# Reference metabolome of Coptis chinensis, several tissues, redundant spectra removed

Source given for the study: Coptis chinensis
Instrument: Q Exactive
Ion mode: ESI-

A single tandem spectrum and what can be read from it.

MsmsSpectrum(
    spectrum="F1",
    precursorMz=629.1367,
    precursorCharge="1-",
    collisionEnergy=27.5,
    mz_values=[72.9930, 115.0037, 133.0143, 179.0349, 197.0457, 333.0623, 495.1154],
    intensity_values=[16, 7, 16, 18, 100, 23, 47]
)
Best formula C26H30O18 as [M-H]-; not identified further.
Peaks: 72.9930 = C2HO3-; 115.0037 = C4H3O4-; 133.0143 = C4H5O5-; 179.0349 = C9H7O4-; 197.0457 = C9H9O5-; 333.0623 = C16H13O8-; 495.1154 = C22H23O13- (loss of C4H6O5)
